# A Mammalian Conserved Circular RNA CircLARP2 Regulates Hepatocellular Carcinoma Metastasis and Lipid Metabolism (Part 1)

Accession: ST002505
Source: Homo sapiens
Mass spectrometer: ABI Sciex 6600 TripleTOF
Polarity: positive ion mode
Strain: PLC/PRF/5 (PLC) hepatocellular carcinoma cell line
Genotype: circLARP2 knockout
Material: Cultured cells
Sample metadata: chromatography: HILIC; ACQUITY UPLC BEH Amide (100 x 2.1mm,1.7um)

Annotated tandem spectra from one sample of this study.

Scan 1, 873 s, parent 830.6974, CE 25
86.0968(3.3)
124.9999(1.3)
184.0729(100.0) = C5H15NO4P+
185.0761(1.1)
Which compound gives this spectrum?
Lipid PC O-40:1 (C48H96NO7P, [M+H]+); chains and positions are not fixed.

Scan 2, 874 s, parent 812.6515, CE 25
95.0858(8.0) = C7H11+
184.0730(100.0) = C5H15NO4P+
207.9981(16.7)
264.2681(43.9) = C18H34N+
339.2885(31.7) = C21H39O3+
390.2758(18.9) = C20H41NO4P+
392.2931(8.0) = C20H43NO4P+
421.3666(36.0) = C27H49O3+
423.3820(67.4)
449.3985(29.4) = C29H53O3+
Identity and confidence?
Likely formula C47H90NO7P ([M+H]+, ion C47H91NO7P+). Class: Glycerophospholipids.

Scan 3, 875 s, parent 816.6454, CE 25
86.0968(3.2)
124.9999(1.6)
184.0729(100.0) = C5H15NO4P+
185.0765(10.5)
636.6539(1.2)
675.6276(10.0) = C44H83O4+
Annotation?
Composition C46H91NO8P+; not identified further. Class: Glycerophospholipids.

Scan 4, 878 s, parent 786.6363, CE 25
83.0860(1.7)
86.0967(2.9)
95.0857(2.4)
184.0729(100.0) = C5H15NO4P+
339.2888(36.5) = C21H39O3+
367.3206(3.9)
392.2916(5.0) = C20H43NO4P+
395.3513(17.7) = C25H47O3+
423.3819(5.5)
448.3542(10.0) = C24H51NO4P+
What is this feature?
Composition C45H89NO7P+; not identified further. Class: Glycerophospholipids.

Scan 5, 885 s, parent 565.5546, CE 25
83.0858(5.9) = C6H11+
85.1015(91.8) = C6H13+
95.0859(7.1) = C7H11+
99.1171(16.1) = C7H15+
109.1011(4.6) = C8H13+
113.1325(8.0) = C8H17+
127.1481(5.2) = C9H19+
141.1636(4.4) = C10H21+
239.2365(5.3) = C16H31O+
565.5558(100.0) = C37H73O3+ precursor
Annotation?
Best ion formula, uncertain: C37H73O3+. Another ion of the same compound would help confirm this.

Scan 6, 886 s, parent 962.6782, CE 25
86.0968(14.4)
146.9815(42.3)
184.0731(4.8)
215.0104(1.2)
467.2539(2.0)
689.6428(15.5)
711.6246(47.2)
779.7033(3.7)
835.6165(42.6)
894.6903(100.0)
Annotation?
Unassigned.

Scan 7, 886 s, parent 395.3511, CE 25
81.0702(7.3) = C6H9+
83.0859(9.9) = C6H11+
95.0858(10.6) = C7H11+
97.1014(9.6) = C7H13+
109.1013(6.6) = C8H13+
111.1168(4.7) = C8H15+
121.1013(3.6) = C9H13+
123.1169(4.0) = C9H15+
321.3142(5.2)
395.3511(100.0) = C25H47O3+ precursor
What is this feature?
Composition C25H47O3+; not identified further.

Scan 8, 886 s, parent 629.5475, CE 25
81.0700(2.9) = C6H9+
93.0698(1.5) = C7H9+
95.0858(3.7) = C7H11+
109.1011(2.6) = C8H13+
121.1009(1.8) = C9H13+
262.2525(2.3)
263.2558(2.2)
264.2662(2.9)
341.3051(4.2) = C21H41O3+
629.5452(100.0) = C39H74NaO4+ precursor
Identity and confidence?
Composition C39H74NaO4+; not identified further. Another ion of the same compound would help confirm this.

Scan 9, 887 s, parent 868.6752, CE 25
86.0968(28.2) = C5H12N+
146.9814(89.7) = C2H5NaO4P+
184.0729(100.0)
441.2357(3.5)
663.6270(29.9)
683.6523(3.6)
684.6535(4.6)
685.6077(63.2)
809.6042(59.0) = C45H87NaO8P+ (loss of C3H9N)
868.6792(81.8) = C48H96NNaO8P+ precursor
Best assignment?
Composition C48H96NNaO8P+; not identified further. Class: Glycerophospholipids.

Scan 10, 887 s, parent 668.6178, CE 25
285.2418(16.3) = C17H33O3+
313.2073(22.7)
313.2727(77.4)
314.2072(16.9)
341.3042(22.1) = C21H41O3+
367.3207(18.7) = C23H43O3+
395.3515(66.7) = C25H47O3+
622.5155(29.5)
633.5797(100.0)
650.6451(23.2)
What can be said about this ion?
Level 3: DG 16:0_22:1 | C41H78O5 | [M+NH4]+.

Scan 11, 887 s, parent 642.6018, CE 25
81.0703(4.7) = C6H9+
85.1015(5.4) = C6H13+
95.0857(8.0) = C7H11+
109.1012(5.1) = C8H13+
264.2678(6.0) = C18H34N+
292.2989(7.3)
313.2726(7.6)
341.3044(71.5) = C21H41O3+
369.3369(7.6) = C23H45O3+
607.5648(100.0) = C39H75O4+ (loss of H2O + NH3)
Best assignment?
Level 3: DG 18:0_18:0 | C39H76O5 | [M+NH4]+.

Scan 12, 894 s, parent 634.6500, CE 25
83.0858(3.1)
97.1014(4.4) = C7H13+
111.1169(2.9)
264.2680(3.1)
265.2717(4.1)
268.2991(100.0) = C18H38N+
286.3098(19.2) = C18H40NO+
366.3723(6.7) = C24H48NO+
616.6376(61.5) = C42H82NO+ (loss of H2O)
634.6543(26.0) = C42H84NO2+ precursor
Best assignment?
Likely formula C42H83NO2 ([M+H]+, ion C42H84NO2+).
Structure candidates for C42H83NO2 [M+H]+, most likely first: N-[(2S,3R)-3-hydroxyoctadecan-2-yl]tetracos-15-enamide, CCCCCCCCC=CCCCCCCCCCCCCCC(=O)NC(C)C(O)CCCCCCCCCCCCCCC 30%; CCCCCCCCC=CCCCCCCCCCCCCCC(=O)NCCCCCCCCCCCCCCCCCCO (in silico) 3%; none of these 67%

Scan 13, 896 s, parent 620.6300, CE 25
95.0858(2.7) = C7H11+
97.1014(1.9) = C7H13+
252.2681(33.3) = C17H34N+
266.2837(3.4) = C18H36N+
270.2786(11.7) = C17H36NO+
284.2941(5.6) = C18H38NO+
354.3726(6.6) = C23H48NO+
368.3879(2.5) = C24H50NO+
602.6223(25.6) = C41H80NO+ (loss of H2O)
620.6331(100.0) = C41H82NO2+ precursor
Best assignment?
Likely formula C41H83NO3 ([M+H-H2O]+, ion C41H82NO2+). Class: Sphingolipids.

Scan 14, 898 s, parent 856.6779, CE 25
81.0703(3.4)
83.0860(4.1) = C6H11+
86.0970(4.2) = C5H12N+
95.0859(5.2) = C7H11+
97.1016(4.3) = C7H13+
109.1013(3.3)
184.0730(92.7) = C5H15NO4P+
265.2525(3.5)
377.3762(5.9)
715.6586(100.0) = C47H87O4+
What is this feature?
Composition C49H95NO8P+; not identified further. Class: Glycerophospholipids.

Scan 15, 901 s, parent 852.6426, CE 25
120.9660(42.2)
146.9816(6.7) = C2H5NaO4P+
164.0079(100.0) = C2H8NNaO4P+
184.0728(25.6)
669.6324(6.0) = C42H86O3P+
689.6432(41.0)
711.6248(69.7) = C45H84NaO4+
793.6094(16.9)
809.6005(37.4)
852.6460(75.2) = C47H92NNaO8P+ precursor
Annotation?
Composition C47H92NNaO8P+; not identified further. Class: Glycerophospholipids.

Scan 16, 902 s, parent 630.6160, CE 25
252.2680(4.1) = C17H34N+
253.2713(1.6)
262.2524(6.9) = C18H32N+
264.2680(26.0) = C18H34N+
280.2630(2.1) = C18H34NO+
280.2998(6.2) = C19H38N+
282.2779(4.2)
390.3734(1.7) = C26H48NO+
612.6064(9.9) = C42H78NO+ (loss of H2O)
630.6155(100.0) = C42H80NO2+ precursor
Best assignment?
Likely formula C42H81NO3 ([M+H-H2O]+, ion C42H80NO2+). Class: Sphingolipids.

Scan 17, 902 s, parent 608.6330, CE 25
83.0855(1.6)
97.1014(3.3)
111.1165(2.2)
268.2992(100.0) = C18H38N+
286.3098(19.1) = C18H40NO+
340.3565(28.3) = C22H46NO+
496.2694(4.4)
552.3314(2.0)
590.6221(57.1) = C40H80NO+ (loss of H2O)
608.6337(23.7) = C40H82NO2+ precursor
What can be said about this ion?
Likely formula C40H81NO2 ([M+H]+, ion C40H82NO2+).
Structure candidates for C40H81NO2 [M+H]+, most likely first: N-[(2S,3R)-3-hydroxyoctadecan-2-yl]docosanamide, CCCCCCCCCCCCCCCCCCCCCC(=O)NC(C)C(O)CCCCCCCCCCCCCCC 30%; CCCCCCCCCCCCCCCCCCCCCC(=O)NC(CO)CCCCCCCCCCCCCCCC (in silico) 5%; none of these 65%

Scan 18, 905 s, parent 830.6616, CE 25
81.0703(2.9)
83.0859(3.2)
95.0857(4.1) = C7H11+
97.1013(2.6)
109.1013(2.8)
123.1168(2.0)
184.0729(26.4) = C5H15NO4P+
265.2517(3.7)
308.2939(2.0)
689.6428(100.0) = C45H85O4+
What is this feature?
Composition C47H93NO8P+; not identified further. Class: Glycerophospholipids.

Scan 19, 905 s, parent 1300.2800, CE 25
252.2682(8.9) = C17H34N+
264.2679(100.0) = C18H34N+
282.2784(14.9) = C18H36NO+
368.3876(2.1)
602.6237(2.9)
614.6223(9.0)
632.6324(43.3)
Annotation?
Composition C84H167N2O6+; not identified further.

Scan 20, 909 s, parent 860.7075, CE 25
86.0967(3.4)
124.9998(1.4)
184.0728(100.0) = C5H15NO4P+
860.7091(7.7) = C49H99NO8P+ precursor
What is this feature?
Composition C49H99NO8P+; not identified further. Class: Glycerophospholipids.

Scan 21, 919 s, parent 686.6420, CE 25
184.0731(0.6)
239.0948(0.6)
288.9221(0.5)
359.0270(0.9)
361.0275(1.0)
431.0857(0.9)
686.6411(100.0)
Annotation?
Unknown.

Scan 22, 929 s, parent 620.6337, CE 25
81.0705(2.7)
95.0861(3.4)
97.1016(1.8)
109.1014(2.2)
215.0604(2.3)
252.2680(100.0) = C17H34N+
284.2952(3.2)
368.3890(2.7)
602.6223(18.9) = C41H80NO+ (loss of H2O)
620.6312(14.1) = C41H82NO2+ precursor
Identity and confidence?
Composition C41H82NO2+; not identified further.

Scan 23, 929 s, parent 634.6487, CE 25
81.0703(1.1) = C6H9+
95.0857(1.3) = C7H11+
109.1013(1.0) = C8H13+
264.2680(1.3) = C18H34N+
265.2715(1.8)
266.2834(5.1)
284.2941(6.9) = C18H38NO+
368.3879(10.1) = C24H50NO+
616.6365(2.9)
634.6477(100.0) = C42H84NO2+ precursor
Best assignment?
Composition C42H84NO2+; not identified further. Class: Sphingolipids.

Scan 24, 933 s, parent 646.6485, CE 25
250.2525(2.5)
252.2682(9.9) = C17H34N+
264.2679(100.0) = C18H34N+
266.2833(2.7)
278.2836(21.6) = C19H36N+
282.2785(16.0) = C18H36NO+
292.2991(6.7)
296.2940(3.5)
628.6367(5.0)
646.6482(15.4) = C43H84NO2+ precursor
Identity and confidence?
Composition C43H84NO2+; not identified further. Class: Sphingolipids.

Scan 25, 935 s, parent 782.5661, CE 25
86.0968(29.3) = C5H12N+
95.0855(3.5)
109.1008(2.1)
146.9815(100.0) = C2H5NaO4P+
184.0731(46.7)
467.2524(2.9)
577.5182(35.0)
599.4993(86.4)
723.4917(67.3) = C39H73NaO8P+ (loss of C3H9N)
782.5623(75.6) = C42H82NNaO8P+ precursor
What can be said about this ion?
[M+Na]+ of PC 34:1, C42H82NO8P; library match, given at the level the spectrum supports. Compound class: phosphatidylcholine.

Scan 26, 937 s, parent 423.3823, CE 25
81.0703(6.9) = C6H9+
83.0859(9.5) = C6H11+
95.0858(8.6) = C7H11+
97.1014(9.7) = C7H13+
109.1012(6.8) = C8H13+
111.1168(4.7) = C8H15+
123.1169(3.7) = C9H15+
135.1168(3.4) = C10H15+
349.3456(6.3) = C24H45O+ (loss of C3H6O2)
423.3822(100.0) = C27H51O3+ precursor
What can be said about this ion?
Composition C27H51O3+; not identified further. Class: Glycerolipids.

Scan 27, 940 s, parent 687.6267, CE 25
81.0703(10.8) = C6H9+
83.0859(11.8) = C6H11+
95.0858(14.5) = C7H11+
97.1014(11.4) = C7H13+
109.1013(9.5) = C8H13+
121.1011(6.0) = C9H13+
135.1167(6.0) = C10H15+
265.2519(5.8) = C18H33O+
349.3458(7.5) = C24H45O+
687.6297(100.0) = C45H83O4+ precursor
Best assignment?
Composition C45H83O4+; not identified further.

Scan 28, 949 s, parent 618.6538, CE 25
83.0859(1.5) = C6H11+
85.1015(0.6)
97.1014(2.5) = C7H13+
111.1169(1.3) = C8H15+
125.1323(0.5)
264.2688(1.0)
268.2993(18.8) = C18H38N+
368.3879(24.2) = C24H50NO+
618.6530(100.0) = C42H84NO+ precursor
Annotation?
Composition C42H84NO+; not identified further.

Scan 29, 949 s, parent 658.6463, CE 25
89.0601(0.7)
133.0858(0.8)
264.2670(0.9) = C16H35NNa+
658.6459(100.0) = C42H85NNaO2+ precursor
Annotation?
Likely formula C42H85NO2 ([M+Na]+, ion C42H85NNaO2+). Another ion of the same compound would help confirm this.

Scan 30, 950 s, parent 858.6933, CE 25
81.0703(3.6)
83.0859(3.7)
95.0858(5.1) = C7H11+
97.1015(3.9)
109.1014(3.7)
121.1009(2.5)
184.0730(67.9) = C5H15NO4P+
265.2523(3.7)
308.2945(2.4)
717.6741(100.0) = C47H89O4+
What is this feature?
Composition C49H97NO8P+; not identified further. Class: Glycerophospholipids.

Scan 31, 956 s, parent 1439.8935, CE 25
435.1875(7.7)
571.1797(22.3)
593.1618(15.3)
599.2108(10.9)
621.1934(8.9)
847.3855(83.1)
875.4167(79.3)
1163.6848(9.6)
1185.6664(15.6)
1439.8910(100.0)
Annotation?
Unassigned.

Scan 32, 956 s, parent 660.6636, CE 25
252.2681(9.7) = C17H34N+
264.2680(100.0) = C18H34N+
280.2992(9.2) = C19H38N+
282.2785(15.0) = C18H36NO+
292.2991(90.8) = C20H38N+
310.3098(13.9) = C20H40NO+
396.4189(2.5)
630.6506(3.0)
642.6532(8.0) = C44H84NO+ (loss of H2O)
660.6645(21.0) = C44H86NO2+ precursor
Identity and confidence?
Composition C44H86NO2+; not identified further. Class: Sphingolipids.

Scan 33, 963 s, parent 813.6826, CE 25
86.0968(3.2)
124.9997(1.5)
184.0729(100.0) = C5H15NO4P+
185.0760(1.0)
813.6870(1.2) = C47H94N2O6P+ precursor
What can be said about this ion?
Lipid SM 42:2;O2 (C47H93N2O6P, [M+H]+); chains and positions are not fixed.

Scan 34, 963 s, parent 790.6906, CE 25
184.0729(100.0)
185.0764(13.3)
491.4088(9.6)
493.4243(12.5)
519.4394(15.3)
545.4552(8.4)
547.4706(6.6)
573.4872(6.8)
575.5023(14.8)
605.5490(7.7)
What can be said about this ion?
Unknown.

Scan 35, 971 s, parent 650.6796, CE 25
95.0858(14.2) = C7H11+
264.2682(22.6) = C18H34N+
268.2993(85.2) = C18H38N+
282.3148(70.0) = C19H40N+
286.3098(15.6) = C18H40NO+
296.3305(21.6) = C20H42N+
368.3879(21.1) = C24H50NO+
382.4034(27.7) = C25H52NO+
632.6693(100.0) = C43H86NO+ (loss of H2O)
650.6761(37.2) = C43H88NO2+ precursor
What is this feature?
Likely formula C43H87NO2 ([M+H]+, ion C43H88NO2+).
Structure candidates for C43H87NO2 [M+H]+, most likely first: CCCCCCCCCCCCCCCCCCCCCCCCC(=O)NC(C)C(O)CCCCCCCCCCCCCCC (in silico) 11%; CCCCCCCCCCCCCCCCCCCCCCCCC(=O)NCCC(O)CCCCCCCCCCCCCCC (in silico) 3%; none of these 86%

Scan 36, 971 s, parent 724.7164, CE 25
292.2993(7.4) = C20H38N+
310.3100(11.2) = C20H40NO+
320.3303(10.3)
328.3200(9.5)
338.3410(17.0) = C22H44NO+
356.3515(14.5) = C22H46NO2+
374.3628(5.6) = C22H48NO3+
688.6949(13.9) = C46H90NO2+ (loss of 2 H2O)
706.7055(100.0) = C46H92NO3+ (loss of H2O)
724.7156(18.0) = C46H94NO4+ precursor
What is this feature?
Likely formula C46H93NO4 ([M+H]+, ion C46H94NO4+).

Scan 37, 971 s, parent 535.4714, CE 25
81.0703(15.0) = C6H9+
83.0859(11.9) = C6H11+
85.1015(8.1) = C6H13+
95.0858(21.0) = C7H11+
97.1014(9.7) = C7H13+
109.1013(12.7) = C8H13+
121.1011(7.9) = C9H13+
123.1167(7.9) = C9H15+
135.1166(8.0) = C10H15+
535.4705(100.0) = C34H63O4+ precursor
Best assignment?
Best ion formula, uncertain: C34H63O4+.

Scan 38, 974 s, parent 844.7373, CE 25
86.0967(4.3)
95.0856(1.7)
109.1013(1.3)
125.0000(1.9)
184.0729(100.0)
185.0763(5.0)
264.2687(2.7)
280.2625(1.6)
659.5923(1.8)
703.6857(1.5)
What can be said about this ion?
Unknown.
